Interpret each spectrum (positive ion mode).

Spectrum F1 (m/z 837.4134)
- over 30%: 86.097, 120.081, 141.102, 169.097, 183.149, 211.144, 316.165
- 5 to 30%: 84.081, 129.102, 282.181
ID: C41H57N8O11+; most likely C41H56N8O11 as [M+H]+. No structure assigned. Estimated probability 0.92. It comes off at 5.4 min.
Peaks: 316.165 C17H22N3O3+; 282.181 C14H24N3O3+; 211.144 C11H19N2O2+; 183.149 C10H19N2O+; 169.097 C8H13N2O2+; 141.102 C7H13N2O+; 129.102 C6H13N2O+; 86.097 C5H12N+; 84.081 C5H10N+

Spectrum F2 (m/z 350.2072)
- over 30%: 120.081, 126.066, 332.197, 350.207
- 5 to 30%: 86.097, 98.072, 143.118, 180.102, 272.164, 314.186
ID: Ion formula probably C18H28N3O4+. Estimated probability 0.65. It comes off at 5.4 min.
Peaks: 350.207 C18H28N3O4+ precursor; 332.197 C18H26N3O3+ (H2O lost); 314.186 C18H24N3O2+ (2 H2O lost); 272.164 C17H22NO2+ (CH6N2O2 lost); 180.102 C10H14NO2+ (C8H14N2O2 lost); 143.118 C7H15N2O+; 126.066 C5H8N3O+; 98.072 C4H8N3+; 86.097 C5H12N+

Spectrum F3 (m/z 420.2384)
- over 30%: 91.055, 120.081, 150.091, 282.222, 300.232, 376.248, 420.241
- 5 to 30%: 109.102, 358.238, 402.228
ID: C23H34NO6+; most likely C23H33NO6 as [M+H]+. No structure assigned. Estimated probability 0.88. It comes off at 5.5 min.
Peaks: 420.241 C23H34NO6+ precursor; 402.228 C23H32NO5+ (H2O lost); 376.248 C22H34NO4+ (CO2 lost); 358.238 C22H32NO3+ (CH2O3 lost); 300.232 C20H30NO+ (C3H4O5 lost); 282.222 C20H28N+ (C3H6O6 lost); 150.091 C9H12NO+; 109.102 C8H13+; 91.055 C7H7+

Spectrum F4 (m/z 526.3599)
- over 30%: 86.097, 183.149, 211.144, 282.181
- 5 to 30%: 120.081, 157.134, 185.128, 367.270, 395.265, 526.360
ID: C26H48N5O6+; most likely C26H47N5O6 as [M+H]+. No structure assigned. Class: Polypeptides. Estimated probability 0.96. It comes off at 5.5 min.
Peaks: 526.360 C26H48N5O6+ precursor; 395.265 C20H35N4O4+ (C6H13NO2 lost); 367.270 C19H35N4O3+ (C7H13NO3 lost); 282.181 C14H24N3O3+; 211.144 C11H19N2O2+; 185.128 C9H17N2O2+; 183.149 C10H19N2O+; 157.134 C8H17N2O+; 86.097 C5H12N+

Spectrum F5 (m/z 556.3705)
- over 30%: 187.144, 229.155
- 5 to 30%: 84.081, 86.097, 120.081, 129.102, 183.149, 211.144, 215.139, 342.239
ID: C27H50N5O7+; most likely C27H49N5O7 as [M+H]+. No structure assigned. Class: Polypeptides. Estimated probability 0.96. It comes off at 5.5 min.
Peaks: 342.239 C17H32N3O4+; 229.155 C11H21N2O3+; 215.139 C10H19N2O3+; 211.144 C11H19N2O2+; 187.144 C9H19N2O2+; 183.149 C10H19N2O+; 129.102 C6H13N2O+; 86.097 C5H12N+; 84.081 C5H10N+

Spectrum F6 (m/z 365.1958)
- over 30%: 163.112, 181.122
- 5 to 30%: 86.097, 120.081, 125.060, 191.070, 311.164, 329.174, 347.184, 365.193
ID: Formula C20H28O6 ([M+H]+), rings plus double bonds: 7. No structure assigned. It comes off at 5.5 min.
Peaks: 365.193 C20H29O6+ precursor; 329.174 C20H25O4+ (2 H2O lost); 311.164 C20H23O3+ (3 H2O lost); 191.070 C11H11O3+ (C9H18O3 lost); 181.122 C11H17O2+ (C9H12O4 lost); 163.112 C11H15O+; 125.060 C7H9O2+

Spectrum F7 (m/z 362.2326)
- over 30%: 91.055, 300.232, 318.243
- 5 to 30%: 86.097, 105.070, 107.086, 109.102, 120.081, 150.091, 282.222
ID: Not annotated. It comes off at 5.5 min.

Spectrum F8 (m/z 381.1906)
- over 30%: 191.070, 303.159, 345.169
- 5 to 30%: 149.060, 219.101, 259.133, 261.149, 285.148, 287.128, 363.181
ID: C20H29O7+; most likely C20H28O7 as [M+H]+. No structure assigned. Estimated probability 0.98. It comes off at 5.5 min.
Peaks: 363.181 C20H27O6+ (H2O lost); 345.169 C20H25O5+ (2 H2O lost); 303.159 C18H23O4+ (C2H6O3 lost); 287.128 C17H19O4+ (C3H10O3 lost); 285.148 C18H21O3+ (C2H8O4 lost); 261.149 C16H21O3+ (C4H8O4 lost); 259.133 C16H19O3+ (C4H10O4 lost); 219.101 C13H15O3+ (C7H14O4 lost); 191.070 C11H11O3+ (C9H18O4 lost); 149.060 C9H9O2+

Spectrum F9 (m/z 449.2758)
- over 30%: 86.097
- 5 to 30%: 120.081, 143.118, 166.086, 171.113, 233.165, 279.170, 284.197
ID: C23H37N4O5+; most likely C23H36N4O5 as [M+H]+. No structure assigned. Class: Polypeptides. Estimated probability 1.00. It comes off at 5.5 min.
Peaks: 284.197 C14H26N3O3+ (C9H11NO2 lost); 279.170 C15H23N2O3+ (C8H14N2O2 lost); 233.165 C14H21N2O+; 171.113 C8H15N2O2+; 166.086 C9H12NO2+; 143.118 C7H15N2O+; 86.097 C5H12N+

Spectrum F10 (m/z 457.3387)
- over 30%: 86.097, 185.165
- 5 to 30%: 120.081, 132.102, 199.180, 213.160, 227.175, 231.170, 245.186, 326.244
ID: C23H45N4O5+; most likely C23H44N4O5 as [M+H]+. No structure assigned. Estimated probability 0.97. It comes off at 5.5 min.
Peaks: 326.244 C17H32N3O3+ (C6H13NO2 lost); 245.186 C12H25N2O3+; 231.170 C11H23N2O3+; 227.175 C12H23N2O2+; 213.160 C11H21N2O2+; 199.180 C11H23N2O+; 185.165 C10H21N2O+; 132.102 C6H14NO2+; 86.097 C5H12N+

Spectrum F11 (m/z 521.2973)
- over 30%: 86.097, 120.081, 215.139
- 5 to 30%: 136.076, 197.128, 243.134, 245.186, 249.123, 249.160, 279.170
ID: Ion formula C26H41N4O7+; adduct and structure open. Estimated probability 0.93. It comes off at 5.6 min.
Peaks: 279.170 C15H23N2O3+; 249.160 C14H21N2O2+; 249.123 C13H17N2O3+; 245.186 C12H25N2O3+; 243.134 C11H19N2O4+; 215.139 C10H19N2O3+; 197.128 C10H17N2O2+; 136.076 C8H10NO+; 86.097 C5H12N+

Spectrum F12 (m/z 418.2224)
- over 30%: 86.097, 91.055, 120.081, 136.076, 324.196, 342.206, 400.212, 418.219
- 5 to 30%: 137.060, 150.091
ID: Unassigned. It comes off at 5.6 min.

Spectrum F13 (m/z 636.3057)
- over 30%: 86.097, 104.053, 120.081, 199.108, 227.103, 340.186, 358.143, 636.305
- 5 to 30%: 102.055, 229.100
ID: C30H46N5O8S+; most likely C30H45N5O8S as [M+H]+. No structure assigned. Class: Polypeptides. Estimated probability 0.99. It comes off at 5.6 min.
Possible structures for C30H45N5O8S [M+H]+ (probability): CCC(C)C(NC(=O)C(CCC(=O)O)NC(=O)C1CCCN1C(=O)C(N)CCSC)C(=O)NC(Cc1ccccc1)C(=O)O (in silico): 10%; something else: 90%
Peaks: 636.305 C30H46N5O8S+ precursor; 358.143 C15H24N3O5S+; 340.186 C16H26N3O5+; 229.100 C10H17N2O2S+; 227.103 C10H15N2O4+; 199.108 C9H15N2O3+; 104.053 C4H10NS+; 102.055 C4H8NO2+; 86.097 C5H12N+

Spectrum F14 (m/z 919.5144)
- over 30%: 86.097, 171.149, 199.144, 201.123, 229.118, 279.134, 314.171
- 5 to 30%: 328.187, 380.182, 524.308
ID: C44H71N8O13+; most likely C44H70N8O13 as [M+H]+. No structure assigned. Estimated probability 0.94. It comes off at 5.6 min.
Peaks: 380.182 C18H26N3O6+; 328.187 C15H26N3O5+; 314.171 C14H24N3O5+; 279.134 C14H19N2O4+; 229.118 C10H17N2O4+; 201.123 C9H17N2O3+; 199.144 C10H19N2O2+; 171.149 C9H19N2O+; 86.097 C5H12N+

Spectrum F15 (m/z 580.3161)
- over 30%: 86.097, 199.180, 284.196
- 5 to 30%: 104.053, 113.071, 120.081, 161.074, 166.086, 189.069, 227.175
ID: C28H46N5O6S+; most likely C28H45N5O6S as [M+H]+. No structure assigned. Class: Polypeptides. Estimated probability 1.00. It comes off at 5.7 min.
Peaks: 284.196 C14H26N3O3+; 227.175 C12H23N2O2+; 199.180 C11H23N2O+; 166.086 C9H12NO2+; 161.074 C6H13N2OS+; 113.071 C5H9N2O+; 104.053 C4H10NS+; 86.097 C5H12N+

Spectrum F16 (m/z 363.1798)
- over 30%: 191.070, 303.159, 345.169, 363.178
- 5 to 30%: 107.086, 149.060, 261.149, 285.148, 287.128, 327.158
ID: Not annotated. It comes off at 5.7 min.

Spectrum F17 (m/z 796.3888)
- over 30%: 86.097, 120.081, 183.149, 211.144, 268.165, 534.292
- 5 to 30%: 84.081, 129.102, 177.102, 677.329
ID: C39H54N7O11+; most likely C39H53N7O11 as [M+H]+. No structure assigned. Estimated probability 0.99. It comes off at 5.7 min.
Peaks: 677.329 C35H45N6O8+ (C4H9NO3 lost); 268.165 C13H22N3O3+; 211.144 C11H19N2O2+; 183.149 C10H19N2O+; 177.102 C10H13N2O+; 129.102 C6H13N2O+; 86.097 C5H12N+; 84.081 C5H10N+

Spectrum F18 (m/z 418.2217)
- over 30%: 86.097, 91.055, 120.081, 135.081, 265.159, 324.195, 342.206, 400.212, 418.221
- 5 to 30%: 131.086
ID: Ion formula C23H32NO6+; adduct and structure open. Estimated probability 1.00. It comes off at 5.7 min.
Peaks: 418.221 C23H32NO6+ precursor; 400.212 C23H30NO5+ (H2O lost); 342.206 C21H28NO3+ (C2H4O3 lost); 324.195 C21H26NO2+ (C2H6O4 lost); 265.159 C19H21O+ (C4H11NO5 lost); 135.081 C9H11O+; 131.086 C10H11+; 91.055 C7H7+; 86.097 C5H12N+

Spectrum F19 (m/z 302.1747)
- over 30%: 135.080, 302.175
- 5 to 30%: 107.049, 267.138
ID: Ion formula C18H24NO3+; adduct and structure open. Class: Benzene and substituted derivatives. Estimated probability 1.00. It comes off at 5.7 min.
Peaks: 302.175 C18H24NO3+ precursor; 267.138 C18H19O2+ (H2O + NH3 lost); 135.080 C9H11O+ (C9H13NO2 lost); 107.049 C7H7O+ (C11H17NO2 lost)

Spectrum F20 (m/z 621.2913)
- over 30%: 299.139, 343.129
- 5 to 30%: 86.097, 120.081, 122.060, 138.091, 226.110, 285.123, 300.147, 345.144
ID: C33H41N4O8+; most likely C33H40N4O8 as [M+H]+. No structure assigned. Class: Tetrapyrroles and derivatives. Estimated probability 0.97. It comes off at 5.7 min.
Possible structures for C33H40N4O8 [M+H]+ (probability): C=CC1=C(C)C(=O)NC1(O)Cc1[nH]c(Cc2[nH]c3c(c2C)C(=O)CC3=C2NC(C(=O)O)C(C)C2CCC(=O)O)c(CC)c1CO: 16%; C=CC1=C(C)C(=O)NC1(O)Cc1[nH]c(Cc2[nH]c3c(c2C)C(=O)CC3=C2NC(CC(=O)O)C(C)C2CC(=O)O)c(CC)c1CO: 4%; something else: 80%
Peaks: 345.144 C18H21N2O5+; 343.129 C18H19N2O5+; 299.139 C17H19N2O3+; 285.123 C16H17N2O3+; 226.110 C14H14N2O+•; 138.091 C8H12NO+; 122.060 C7H8NO+; 86.097 C5H12N+

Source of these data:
Source given for the study: Lingulodinium
MS platform: Q Exactive
Setting: coastal pier, red tide bloom
Method: positive mode
Material: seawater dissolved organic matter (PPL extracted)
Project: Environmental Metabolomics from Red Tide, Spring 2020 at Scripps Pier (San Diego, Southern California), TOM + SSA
